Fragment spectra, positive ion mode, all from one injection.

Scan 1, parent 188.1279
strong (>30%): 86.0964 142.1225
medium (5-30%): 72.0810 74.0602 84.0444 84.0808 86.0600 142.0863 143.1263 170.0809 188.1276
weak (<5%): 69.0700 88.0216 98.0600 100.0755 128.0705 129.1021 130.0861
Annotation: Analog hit: Gly-Ile | CCC(C)C(NC(=O)CN)C(=O)O | [M+H]+ | delta -0.9952 | +CH -N. So [M+H]+ of C9H17NO3. Treat the relationship as a lead only. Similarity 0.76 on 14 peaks. Retention 0.5 min.
Fragment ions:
- 188.1276 = C9H18NO3+ (precursor)
- 142.1225 = C8H16NO+ (CH2O2 lost)
- 130.0861 = C6H12NO2+ (C3H6O lost)
- 128.0705 = C6H10NO2+ (C3H8O lost)
- 86.0964 = C5H12N+ (C4H6O3 lost)
- 86.0600 = C4H8NO+ (C5H10O2 lost)
- 84.0808 = C5H10N+ (C4H8O3 lost)
- 84.0444 = C4H6NO+ (C5H12O2 lost)
- 74.0602 = C3H8NO+ (C6H10O2 lost)
- 72.0810 = C4H10N+ (C5H8O3 lost)
- 69.0700 = C5H9+ (C4H9NO3 lost)

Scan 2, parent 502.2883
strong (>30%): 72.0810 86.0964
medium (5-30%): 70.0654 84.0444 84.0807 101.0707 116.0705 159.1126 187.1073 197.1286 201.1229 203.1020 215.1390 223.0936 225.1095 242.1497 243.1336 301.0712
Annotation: C22H40N5O8+; most likely C22H39N5O8 as [M+H]+. No structure assigned. Retention 2.0 min.
Fragment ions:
- 243.1336 = C11H19N2O4+
- 242.1497 = C11H20N3O3+
- 225.1095 = C7H17N2O6+
- 223.0936 = C7H15N2O6+
- 215.1390 = C10H19N2O3+
- 203.1020 = C8H15N2O4+
- 201.1229 = C9H17N2O3+
- 197.1286 = C10H17N2O2+
- 187.1073 = C8H15N2O3+
- 159.1126 = C7H15N2O2+
- 116.0705 = C5H10NO2+
- 101.0707 = C4H9N2O+
- 86.0964 = C5H12N+
- 84.0807 = C5H10N+
- 84.0444 = C4H6NO+
- 72.0810 = C4H10N+
- 70.0654 = C4H8N+

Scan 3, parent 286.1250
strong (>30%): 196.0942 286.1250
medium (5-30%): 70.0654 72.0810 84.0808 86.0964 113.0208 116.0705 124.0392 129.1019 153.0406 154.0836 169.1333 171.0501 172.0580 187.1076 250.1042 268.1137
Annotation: Composition C11H21NNaO6+; not identified further. This ion alone may not settle the call. Retention 0.4 min.
Fragment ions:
- 286.1250 = C11H21NNaO6+ (precursor)
- 268.1137 = C11H19NNaO5+ (H2O lost)
- 196.0942 = C8H15NNaO3+ (C3H6O3 lost)
- 172.0580 = C5H11NNaO4+ (C6H10O2 lost)
- 154.0836 = C6H13NNaO2+ (C5H8O4 lost)
- 124.0392 = C6H6NO2+ (C5H15NaO4 lost)
- 116.0705 = C5H10NO2+ (C6H11NaO4 lost)
- 113.0208 = C3H6NaO3+ (C8H15NO3 lost)
- 86.0964 = C5H12N+
- 84.0808 = C5H10N+
- 72.0810 = C4H10N+
- 70.0654 = C4H8N+

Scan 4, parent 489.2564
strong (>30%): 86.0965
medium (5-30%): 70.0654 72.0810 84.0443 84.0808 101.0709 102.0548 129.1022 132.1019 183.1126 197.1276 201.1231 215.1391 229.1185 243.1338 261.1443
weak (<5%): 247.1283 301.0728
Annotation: C21H37N4O9+; most likely C21H36N4O9 as [M+H]+. No structure assigned. Retention 2.1 min.
Fragment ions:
- 261.1443 = C11H21N2O5+
- 247.1283 = C10H19N2O5+
- 243.1338 = C11H19N2O4+
- 229.1185 = C10H17N2O4+
- 215.1391 = C10H19N2O3+
- 201.1231 = C9H17N2O3+
- 197.1276 = C10H17N2O2+
- 183.1126 = C9H15N2O2+
- 132.1019 = C6H14NO2+
- 129.1022 = C6H13N2O+
- 102.0548 = C4H8NO2+
- 101.0709 = C4H9N2O+
- 86.0965 = C5H12N+
- 84.0808 = C5H10N+
- 84.0443 = C4H6NO+
- 72.0810 = C4H10N+
- 70.0654 = C4H8N+

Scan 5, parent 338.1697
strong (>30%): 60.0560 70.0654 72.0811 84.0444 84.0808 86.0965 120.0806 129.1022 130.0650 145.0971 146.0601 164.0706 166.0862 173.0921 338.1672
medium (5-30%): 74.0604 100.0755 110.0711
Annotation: C16H24N3O5+; most likely C16H23N3O5 as [M+H]+. No structure assigned. Retention 1.6 min.
Fragment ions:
- 338.1672 = C16H24N3O5+ (precursor)
- 173.0921 = C7H13N2O3+ (C9H11NO2 lost)
- 166.0862 = C9H12NO2+ (C7H12N2O3 lost)
- 164.0706 = C9H10NO2+ (C7H14N2O3 lost)
- 146.0601 = C9H8NO+ (C7H16N2O4 lost)
- 145.0971 = C6H13N2O2+ (C10H11NO3 lost)
- 130.0650 = C9H8N+
- 129.1022 = C6H13N2O+
- 120.0806 = C8H10N+
- 110.0711 = C5H8N3+
- 100.0755 = C5H10NO+
- 86.0965 = C5H12N+
- 84.0808 = C5H10N+
- 84.0444 = C4H6NO+
- 74.0604 = C3H8NO+
- 72.0811 = C4H10N+
- 70.0654 = C4H8N+

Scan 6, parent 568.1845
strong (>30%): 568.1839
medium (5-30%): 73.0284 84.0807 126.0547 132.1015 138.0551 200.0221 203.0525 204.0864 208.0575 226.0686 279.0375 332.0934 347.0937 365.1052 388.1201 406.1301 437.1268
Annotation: C20H35NNaO16+; most likely C20H35NO16 as [M+Na]+. No structure assigned. Retention 0.3 min.
Fragment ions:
- 568.1839 = C20H35NNaO16+ (precursor)
- 406.1301 = C14H25NNaO11+ (C6H10O5 lost)
- 388.1201 = C14H23NNaO10+ (C6H12O6 lost)
- 365.1052 = C12H22NaO11+
- 347.0937 = C12H20NaO10+
- 332.0934 = C11H19NNaO9+
- 279.0375 = C12H9NO7+•
- 226.0686 = C8H13NNaO5+
- 208.0575 = C8H11NNaO4+
- 204.0864 = C8H14NO5+
- 203.0525 = C6H12NaO6+
- 138.0551 = C7H8NO2+
- 132.1015 = C6H14NO2+
- 126.0547 = C6H8NO2+
- 84.0807 = C5H10N+
- 73.0284 = C3H5O2+

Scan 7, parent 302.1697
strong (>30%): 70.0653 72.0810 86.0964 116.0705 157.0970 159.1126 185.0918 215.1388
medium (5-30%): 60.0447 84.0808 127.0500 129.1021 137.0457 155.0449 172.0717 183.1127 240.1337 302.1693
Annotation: C13H24N3O5+; most likely C13H23N3O5 as [M+H]+. No structure assigned. Retention 0.6 min.
Fragment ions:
- 302.1693 = C13H24N3O5+ (precursor)
- 240.1337 = C11H18N3O3+ (C2H6O2 lost)
- 215.1388 = C10H19N2O3+ (C3H5NO2 lost)
- 185.0918 = C8H13N2O3+ (C5H11NO2 lost)
- 183.1127 = C9H15N2O2+ (C4H9NO3 lost)
- 172.0717 = C6H10N3O3+ (C7H14O2 lost)
- 159.1126 = C7H15N2O2+ (C6H9NO3 lost)
- 157.0970 = C7H13N2O2+ (C6H11NO3 lost)
- 155.0449 = C6H7N2O3+ (C7H17NO2 lost)
- 129.1021 = C6H13N2O+ (C7H11NO4 lost)
- 127.0500 = C5H7N2O2+ (C8H17NO3 lost)
- 116.0705 = C5H10NO2+ (C8H14N2O3 lost)
- 86.0964 = C5H12N+
- 84.0808 = C5H10N+
- 72.0810 = C4H10N+
- 70.0653 = C4H8N+
- 60.0447 = C2H6NO+

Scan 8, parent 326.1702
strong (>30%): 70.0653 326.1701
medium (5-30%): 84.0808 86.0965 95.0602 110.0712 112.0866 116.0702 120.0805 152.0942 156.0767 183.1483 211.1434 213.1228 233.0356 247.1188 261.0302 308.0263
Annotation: C15H24N3O5+; most likely C15H23N3O5 as [M+H]+. No structure assigned. Retention 1.5 min.
Fragment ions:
- 326.1701 = C15H24N3O5+ (precursor)
- 247.1188 = C14H17NO3+•
- 213.1228 = C10H17N2O3+ (C5H7NO2 lost)
- 211.1434 = C11H19N2O2+ (C4H5NO3 lost)
- 183.1483 = C10H19N2O+ (C5H5NO4 lost)
- 156.0767 = C6H10N3O2+ (C9H14O3 lost)
- 152.0942 = C8H12N2O+•
- 120.0805 = C8H10N+
- 116.0702 = C5H10NO2+
- 112.0866 = C5H10N3+
- 110.0712 = C5H8N3+
- 95.0602 = C5H7N2+
- 86.0965 = C5H12N+
- 84.0808 = C5H10N+
- 70.0653 = C4H8N+

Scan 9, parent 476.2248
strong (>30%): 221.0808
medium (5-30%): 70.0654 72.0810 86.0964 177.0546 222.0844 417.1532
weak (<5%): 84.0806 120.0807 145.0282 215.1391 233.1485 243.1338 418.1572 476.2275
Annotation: Composition C25H34NO8+; not identified further. Retention 2.1 min.
Fragment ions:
- 476.2275 = C25H34NO8+ (precursor)
- 417.1532 = C22H25O8+ (C3H9N lost)
- 221.0808 = C12H13O4+
- 177.0546 = C10H9O3+
- 86.0964 = C5H12N+
- 72.0810 = C4H10N+
- 70.0654 = C4H8N+

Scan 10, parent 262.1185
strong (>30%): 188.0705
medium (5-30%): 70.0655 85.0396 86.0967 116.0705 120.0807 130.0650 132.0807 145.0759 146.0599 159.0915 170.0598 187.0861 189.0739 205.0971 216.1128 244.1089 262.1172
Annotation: Composition C13H16N3O3+; not identified further. Retention 1.6 min.
Fragment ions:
- 262.1172 = C13H16N3O3+ (precursor)
- 244.1089 = C13H14N3O2+ (H2O lost)
- 216.1128 = C12H14N3O+ (CH2O2 lost)
- 205.0971 = C11H13N2O2+ (C2H3NO lost)
- 188.0705 = C11H10NO2+ (C2H6N2O lost)
- 187.0861 = C11H11N2O+ (C2H5NO2 lost)
- 170.0598 = C11H8NO+ (C2H8N2O2 lost)
- 159.0915 = C10H11N2+ (C3H5NO3 lost)
- 146.0599 = C9H8NO+ (C4H8N2O2 lost)
- 145.0759 = C9H9N2+ (C4H7NO3 lost)
- 132.0807 = C9H10N+ (C4H6N2O3 lost)
- 130.0650 = C9H8N+ (C4H8N2O3 lost)
- 120.0807 = C8H10N+ (C5H6N2O3 lost)
- 116.0705 = C5H10NO2+ (C8H6N2O lost)
- 86.0967 = C5H12N+ (C8H4N2O3 lost)
- 85.0396 = C3H5N2O+ (C10H11NO2 lost)
- 70.0655 = C4H8N+ (C9H8N2O3 lost)

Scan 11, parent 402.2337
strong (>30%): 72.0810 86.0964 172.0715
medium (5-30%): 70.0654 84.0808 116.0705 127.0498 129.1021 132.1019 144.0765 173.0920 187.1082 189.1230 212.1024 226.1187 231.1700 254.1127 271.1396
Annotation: C17H32N5O6+; most likely C17H31N5O6 as [M+H]+. No structure assigned. Retention 1.8 min.
Fragment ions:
- 271.1396 = C11H19N4O4+ (C6H13NO2 lost)
- 254.1127 = C11H16N3O4+ (C6H16N2O2 lost)
- 231.1700 = C11H23N2O3+ (C6H9N3O3 lost)
- 226.1187 = C10H16N3O3+ (C7H16N2O3 lost)
- 212.1024 = C9H14N3O3+ (C8H18N2O3 lost)
- 189.1230 = C8H17N2O3+
- 187.1082 = C8H15N2O3+
- 173.0920 = C7H13N2O3+
- 172.0715 = C6H10N3O3+
- 144.0765 = C5H10N3O2+
- 132.1019 = C6H14NO2+
- 129.1021 = C6H13N2O+
- 127.0498 = C5H7N2O2+
- 116.0705 = C5H10NO2+
- 86.0964 = C5H12N+
- 84.0808 = C5H10N+
- 72.0810 = C4H10N+
- 70.0654 = C4H8N+

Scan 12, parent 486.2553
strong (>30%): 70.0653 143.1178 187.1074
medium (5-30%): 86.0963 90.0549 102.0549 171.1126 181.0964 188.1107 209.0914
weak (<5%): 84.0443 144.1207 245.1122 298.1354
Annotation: C21H36N5O8+; most likely C21H35N5O8 as [M+H]+. No structure assigned. Retention 1.5 min.
Fragment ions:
- 209.0914 = C10H13N2O3+
- 187.1074 = C8H15N2O3+
- 181.0964 = C9H13N2O2+
- 171.1126 = C8H15N2O2+
- 143.1178 = C7H15N2O+
- 102.0549 = C4H8NO2+
- 90.0549 = C3H8NO2+
- 86.0963 = C5H12N+
- 70.0653 = C4H8N+

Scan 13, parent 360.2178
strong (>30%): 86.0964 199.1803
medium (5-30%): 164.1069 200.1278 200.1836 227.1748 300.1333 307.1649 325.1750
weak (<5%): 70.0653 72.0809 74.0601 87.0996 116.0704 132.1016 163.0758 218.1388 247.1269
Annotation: Unassigned. Retention 1.2 min.

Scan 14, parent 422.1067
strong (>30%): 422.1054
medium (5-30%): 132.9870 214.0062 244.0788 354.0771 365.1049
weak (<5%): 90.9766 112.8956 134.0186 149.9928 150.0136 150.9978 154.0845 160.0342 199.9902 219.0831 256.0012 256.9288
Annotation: No annotation. Retention 0.3 min.

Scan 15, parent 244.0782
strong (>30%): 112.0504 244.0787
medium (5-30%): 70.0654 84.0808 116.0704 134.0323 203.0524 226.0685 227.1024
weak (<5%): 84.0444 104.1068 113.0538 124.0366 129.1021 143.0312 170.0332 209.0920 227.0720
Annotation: Composition C8H15NNaO6+; not identified further. Likely class: Organooxygen compounds. May be an in-source fragment. Retention 0.3 min.
Fragment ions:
- 244.0787 = C8H15NNaO6+ (precursor)
- 226.0685 = C8H13NNaO5+ (H2O lost)
- 203.0524 = C6H12NaO6+ (C2H3N lost)
- 116.0704 = C5H10NO2+ (C3H5NaO4 lost)
- 104.1068 = C5H14NO+ (C3HNaO5 lost)
- 84.0808 = C5H10N+ (C3H5NaO6 lost)
- 84.0444 = C4H6NO+ (C4H9NaO5 lost)
- 70.0654 = C4H8N+ (C4H7NaO6 lost)

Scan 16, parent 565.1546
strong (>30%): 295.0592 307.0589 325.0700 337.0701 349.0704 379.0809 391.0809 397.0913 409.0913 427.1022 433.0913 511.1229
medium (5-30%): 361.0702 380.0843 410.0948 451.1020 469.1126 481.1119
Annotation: Level 2: Isoschaftoside | C26H28O14 | [M+H]+ | O=c1cc(-c2ccc(O)cc2)oc2c(C3OC(CO)C(O)C(O)C3O)c(O)c(C3OCC(O)C(O)C3O)c(O)c12. Retention 2.2 min.
Fragment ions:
- 511.1229 = C26H23O11+ (3 H2O lost)
- 481.1119 = C25H21O10+ (CH8O4 lost)
- 469.1126 = C24H21O10+ (C2H8O4 lost)
- 451.1020 = C24H19O9+ (C2H10O5 lost)
- 433.0913 = C24H17O8+ (C2H12O6 lost)
- 427.1022 = C22H19O9+ (C4H10O5 lost)
- 397.0913 = C21H17O8+ (C5H12O6 lost)
- 337.0701 = C19H13O6+
- 325.0700 = C18H13O6+
- 307.0589 = C18H11O5+
- 295.0592 = C17H11O5+

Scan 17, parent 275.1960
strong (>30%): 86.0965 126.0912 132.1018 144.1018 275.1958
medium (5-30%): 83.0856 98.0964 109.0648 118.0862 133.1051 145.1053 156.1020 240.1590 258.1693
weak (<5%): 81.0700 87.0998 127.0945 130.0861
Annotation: C13H27N2O4+; most likely C13H26N2O4 as [M+H]+. No structure assigned. Likely class: Carboxylic acids and derivatives. Retention 1.8 min.
Fragment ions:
- 275.1958 = C13H27N2O4+ (precursor)
- 258.1693 = C13H24NO4+ (NH3 lost)
- 240.1590 = C13H22NO3+ (H2O + NH3 lost)
- 156.1020 = C8H14NO2+ (C5H13NO2 lost)
- 144.1018 = C7H14NO2+ (C6H13NO2 lost)
- 132.1018 = C6H14NO2+ (C7H13NO2 lost)
- 130.0861 = C6H12NO2+ (C7H15NO2 lost)
- 126.0912 = C7H12NO+ (C6H15NO3 lost)
- 118.0862 = C5H12NO2+ (C8H15NO2 lost)
- 109.0648 = C7H9O+ (C6H18N2O3 lost)
- 98.0964 = C6H12N+ (C7H15NO4 lost)
- 86.0965 = C5H12N+ (C8H15NO4 lost)
- 83.0856 = C6H11+ (C7H16N2O4 lost)
- 81.0700 = C6H9+ (C7H18N2O4 lost)

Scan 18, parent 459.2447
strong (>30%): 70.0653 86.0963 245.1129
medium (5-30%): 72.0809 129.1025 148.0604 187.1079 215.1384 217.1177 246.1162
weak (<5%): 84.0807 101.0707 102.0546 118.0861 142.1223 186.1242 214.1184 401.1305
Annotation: C20H35N4O8+; most likely C20H34N4O8 as [M+H]+. No structure assigned. Likely class: Polypeptides. Retention 0.7 min.
Fragment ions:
- 245.1129 = C10H17N2O5+
- 217.1177 = C9H17N2O4+
- 215.1384 = C10H19N2O3+
- 187.1079 = C8H15N2O3+
- 148.0604 = C5H10NO4+
- 129.1025 = C6H13N2O+
- 118.0861 = C5H12NO2+
- 86.0963 = C5H12N+
- 72.0809 = C4H10N+
- 70.0653 = C4H8N+

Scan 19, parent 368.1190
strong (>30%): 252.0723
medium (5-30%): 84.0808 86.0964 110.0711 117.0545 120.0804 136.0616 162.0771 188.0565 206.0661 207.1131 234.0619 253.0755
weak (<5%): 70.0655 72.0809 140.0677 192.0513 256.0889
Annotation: C14H18N5O7+; most likely C14H17N5O7 as [M+H]+. No structure assigned. Retention 0.8 min.
Fragment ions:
- 252.0723 = C9H10N5O4+ (C5H8O3 lost)
- 207.1131 = C11H15N2O2+ (C3H3N3O5 lost)
- 188.0565 = C8H6N5O+ (C6H12O6 lost)
- 136.0616 = C5H6N5+
- 120.0804 = C8H10N+
- 117.0545 = C5H9O3+
- 110.0711 = C5H8N3+
- 86.0964 = C5H12N+
- 84.0808 = C5H10N+
Chance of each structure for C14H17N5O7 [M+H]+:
- O=C(O)CC(Nc1ncnc2c1ncn2C1CC(O)C(CO)O1)C(=O)O (in silico): 21%
- none of these: 79%

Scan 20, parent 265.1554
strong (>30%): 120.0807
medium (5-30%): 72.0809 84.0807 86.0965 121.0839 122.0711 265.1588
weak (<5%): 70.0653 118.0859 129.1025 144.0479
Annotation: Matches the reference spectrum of Phenylalanylvaline. Formula C14H20N2O3, ion [M+H]+, structure C(C)(C)C(NC(=O)C(N)Cc1ccccc1)C(=O)O. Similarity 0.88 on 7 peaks. Retention 1.5 min.
Fragment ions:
- 129.1025 = C6H13N2O+ (C8H8O2 lost)
- 120.0807 = C8H10N+ phenylalanine immonium
- 118.0859 = C5H12NO2+ (C9H9NO lost)
- 86.0965 = C5H12N+ (C9H9NO3 lost)
- 84.0807 = C5H10N+ (C9H11NO3 lost)
- 72.0809 = C4H10N+ valine immonium
- 70.0653 = C4H8N+ (C10H13NO3 lost)

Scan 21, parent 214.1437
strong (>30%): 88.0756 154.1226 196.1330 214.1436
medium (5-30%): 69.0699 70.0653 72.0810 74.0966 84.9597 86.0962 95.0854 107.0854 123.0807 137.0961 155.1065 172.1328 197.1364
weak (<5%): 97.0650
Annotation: Composition C11H20NO3+; not identified further. Retention 2.2 min.
Fragment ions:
- 214.1436 = C11H20NO3+ (precursor)
- 196.1330 = C11H18NO2+ (H2O lost)
- 172.1328 = C9H18NO2+ (C2H2O lost)
- 155.1065 = C9H15O2+ (C2H5NO lost)
- 154.1226 = C9H16NO+ (C2H4O2 lost)
- 137.0961 = C9H13O+ (C2H7NO2 lost)
- 123.0807 = C8H11O+ (C3H9NO2 lost)
- 107.0854 = C8H11+ (C3H9NO3 lost)
- 97.0650 = C6H9O+ (C5H11NO2 lost)
- 95.0854 = C7H11+ (C4H9NO3 lost)
- 88.0756 = C4H10NO+ (C7H10O2 lost)
- 86.0962 = C5H12N+ (C6H8O3 lost)
- 74.0966 = C4H12N+ (C7H8O3 lost)
- 72.0810 = C4H10N+ (C7H10O3 lost)
- 70.0653 = C4H8N+ (C7H12O3 lost)
- 69.0699 = C5H9+ (C6H11NO3 lost)

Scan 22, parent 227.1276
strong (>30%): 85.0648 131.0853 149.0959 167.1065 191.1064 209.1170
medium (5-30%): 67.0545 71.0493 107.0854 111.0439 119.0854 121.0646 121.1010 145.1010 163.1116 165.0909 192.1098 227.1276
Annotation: [M+H]+ of C12H18O4. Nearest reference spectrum 12-hydroxyjasmonic acid, C1(CC=CCCO)C(=O)CCC1CC(=O)O; the fit is partial, so an isomer is as likely. Retention 2.1 min.
Fragment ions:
- 227.1276 = C12H19O4+ (precursor)
- 209.1170 = C12H17O3+ (H2O lost)
- 191.1064 = C12H15O2+ (2 H2O lost)
- 167.1065 = C10H15O2+ (C2H4O2 lost)
- 165.0909 = C10H13O2+ (C2H6O2 lost)
- 163.1116 = C11H15O+ (CH2O2 + H2O lost)
- 149.0959 = C10H13O+ (C2H6O3 lost)
- 145.1010 = C11H13+ (CH6O4 lost)
- 131.0853 = C10H11+ (C2H8O4 lost)
- 119.0854 = C9H11+ (C3H8O4 lost)
- 111.0439 = C6H7O2+ (C6H12O2 lost)
- 85.0648 = C5H9O+ (C7H10O3 lost)
- 71.0493 = C4H7O+ (C8H12O3 lost)
- 67.0545 = C5H7+ (C7H12O4 lost)

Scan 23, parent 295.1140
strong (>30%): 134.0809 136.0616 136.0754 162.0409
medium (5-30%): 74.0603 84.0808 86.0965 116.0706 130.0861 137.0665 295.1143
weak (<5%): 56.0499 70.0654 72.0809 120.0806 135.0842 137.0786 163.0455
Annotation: C11H15N6O4+; most likely C11H14N6O4 as [M+H]+. No structure assigned. Retention 1.7 min.
Fragment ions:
- 295.1143 = C11H15N6O4+ (precursor)
- 162.0409 = C6H4N5O+ (C5H11NO3 lost)
- 136.0754 = C8H10NO+ (C3H5N5O3 lost)
- 136.0616 = C5H6N5+ (C6H9NO4 lost)
- 134.0809 = C5H12NO3+ (C6H3N5O lost)
- 130.0861 = C6H12NO2+ (C5H3N5O2 lost)
- 116.0706 = C5H10NO2+ (C6H5N5O2 lost)
- 86.0965 = C5H12N+
- 84.0808 = C5H10N+
- 74.0603 = C3H8NO+
- 70.0654 = C4H8N+
Chance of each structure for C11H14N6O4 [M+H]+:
- COC(=O)C(NC(=O)Nc1ncnc2nc[nH]c12)C(C)O (in silico): 21%
- none of these: 79%

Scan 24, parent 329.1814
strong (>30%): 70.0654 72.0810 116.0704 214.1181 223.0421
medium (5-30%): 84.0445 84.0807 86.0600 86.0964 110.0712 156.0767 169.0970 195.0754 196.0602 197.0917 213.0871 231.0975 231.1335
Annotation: C14H25N4O5+; most likely C14H24N4O5 as [M+H]+. No structure assigned. Retention 0.5 min.
Fragment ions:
- 231.1335 = C10H19N2O4+ (C4H6N2O lost)
- 231.0975 = C9H15N2O5+ (C5H10N2 lost)
- 214.1181 = C9H16N3O3+ (C5H9NO2 lost)
- 213.0871 = C9H13N2O4+ (C5H12N2O lost)
- 197.0917 = C9H13N2O3+ (C5H12N2O2 lost)
- 196.0602 = C9H10NO4+ (C5H15N3O lost)
- 195.0754 = C9H11N2O3+ (C5H14N2O2 lost)
- 169.0970 = C8H13N2O2+ (C6H12N2O3 lost)
- 156.0767 = C6H10N3O2+ (C8H15NO3 lost)
- 116.0704 = C5H10NO2+
- 110.0712 = C5H8N3+
- 86.0964 = C5H12N+
- 86.0600 = C4H8NO+
- 84.0807 = C5H10N+
- 84.0445 = C4H6NO+
- 72.0810 = C4H10N+
- 70.0654 = C4H8N+
Chance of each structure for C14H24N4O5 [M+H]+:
- Val-Asn-Pro, CC(C)C(N)C(=O)NC(CC(N)=O)C(=O)N1CCCC1C(=O)O: 47%
- none of these: 53%

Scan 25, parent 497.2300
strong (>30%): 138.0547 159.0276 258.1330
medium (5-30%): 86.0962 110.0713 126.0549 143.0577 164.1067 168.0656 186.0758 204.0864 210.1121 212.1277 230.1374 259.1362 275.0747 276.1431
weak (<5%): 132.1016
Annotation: C20H37N2O12+; most likely C20H36N2O12 as [M+H]+. No structure assigned. Retention 0.5 min.
Fragment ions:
- 276.1431 = C12H22NO6+
- 275.0747 = C11H15O8+
- 258.1330 = C12H20NO5+
- 230.1374 = C11H20NO4+
- 212.1277 = C11H18NO3+
- 210.1121 = C11H16NO3+
- 204.0864 = C8H14NO5+
- 186.0758 = C8H12NO4+
- 168.0656 = C8H10NO3+
- 164.1067 = C10H14NO+
- 159.0276 = C6H7O5+
- 138.0547 = C7H8NO2+
- 132.1016 = C6H14NO2+
- 126.0549 = C6H8NO2+
- 86.0962 = C5H12N+

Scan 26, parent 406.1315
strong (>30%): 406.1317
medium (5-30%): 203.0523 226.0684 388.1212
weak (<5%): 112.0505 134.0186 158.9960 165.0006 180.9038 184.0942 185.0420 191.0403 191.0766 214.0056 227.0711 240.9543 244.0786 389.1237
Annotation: Composition C14H25NNaO11+; not identified further. Retention 0.3 min.
Fragment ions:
- 406.1317 = C14H25NNaO11+ (precursor)
- 388.1212 = C14H23NNaO10+ (H2O lost)
- 244.0786 = C8H15NNaO6+ (C6H10O5 lost)
- 226.0684 = C8H13NNaO5+ (C6H12O6 lost)
- 203.0523 = C6H12NaO6+
- 185.0420 = C6H10NaO5+
- 184.0942 = C7H15NNaO3+
- 165.0006 = C2H6NaO7+

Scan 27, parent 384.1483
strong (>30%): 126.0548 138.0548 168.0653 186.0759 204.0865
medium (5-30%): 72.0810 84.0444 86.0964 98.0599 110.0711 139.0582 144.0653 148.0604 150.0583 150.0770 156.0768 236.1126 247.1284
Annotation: [M+H]+ of C14H25NO11: Gal.beta.1-4GlcNAc, CC(=O)NC1C(O)OC(CO)C(OC2OC(CO)C(O)C(O)C2O)C1O, or an isomer much like it. Retention 0.4 min.
Fragment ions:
- 236.1126 = C9H18NO6+ (C5H8O5 lost)
- 204.0865 = C8H14NO5+ (C6H12O6 lost)
- 186.0759 = C8H12NO4+ (C6H14O7 lost)
- 168.0653 = C8H10NO3+
- 150.0770 = C5H12NO4+
- 148.0604 = C5H10NO4+
- 144.0653 = C6H10NO3+
- 138.0548 = C7H8NO2+
- 126.0548 = C6H8NO2+
- 98.0599 = C5H8NO+
- 86.0964 = C5H12N+
- 84.0444 = C4H6NO+
- 72.0810 = C4H10N+
Chance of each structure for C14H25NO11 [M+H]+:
- Gal.beta.1-4GlcNAc, CC(=O)NC1C(O)OC(CO)C(OC2OC(CO)C(O)C(O)C2O)C1O: 27%
- Glycan Lacto-N-biose, CC(=O)NC1C(O)OC(CO)C(O)C1OC1OC(CO)C(O)C(O)C1O: 14%
- beta-Galp-(1->6)-GlcNAcp, CC(=O)NC1C(O)OC(COC2OC(CO)C(O)C(O)C2O)C(O)C1O: 7%
- beta-GalpNAc-(1->2)-Galp, CC(=O)NC1C(OC2C(O)OC(CO)C(O)C2O)OC(CO)C(O)C1O: 3%
- none of these: 49%

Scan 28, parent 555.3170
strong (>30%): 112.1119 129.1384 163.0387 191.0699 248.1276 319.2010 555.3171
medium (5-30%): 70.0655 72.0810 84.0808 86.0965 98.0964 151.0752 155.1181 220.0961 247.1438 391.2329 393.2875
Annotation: C30H43N4O6+; most likely C30H42N4O6 as [M+H]+. No structure assigned. Retention 2.0 min.
Fragment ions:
- 555.3171 = C30H43N4O6+ (precursor)
- 391.2329 = C20H31N4O4+ (C10H12O2 lost)
- 319.2010 = C18H27N2O3+
- 248.1276 = C14H18NO3+
- 247.1438 = C14H19N2O2+
- 220.0961 = C12H14NO3+
- 191.0699 = C11H11O3+
- 163.0387 = C9H7O3+
- 155.1181 = C8H15N2O+
- 151.0752 = C9H11O2+
- 129.1384 = C7H17N2+
- 112.1119 = C7H14N+
- 98.0964 = C6H12N+
- 86.0965 = C5H12N+
- 84.0808 = C5H10N+
- 72.0810 = C4H10N+
- 70.0655 = C4H8N+

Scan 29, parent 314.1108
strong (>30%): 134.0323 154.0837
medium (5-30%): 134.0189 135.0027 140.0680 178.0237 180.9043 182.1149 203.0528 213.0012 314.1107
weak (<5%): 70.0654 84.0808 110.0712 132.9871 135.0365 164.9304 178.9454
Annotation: No confident match or formula. Retention 0.3 min.

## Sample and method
Organism: Mus musculus
MS platform: Q Exactive
Method: C18 UHPLC, Q Exactive, positive mode
Material: feces
Strain: C57BL/6N
Study: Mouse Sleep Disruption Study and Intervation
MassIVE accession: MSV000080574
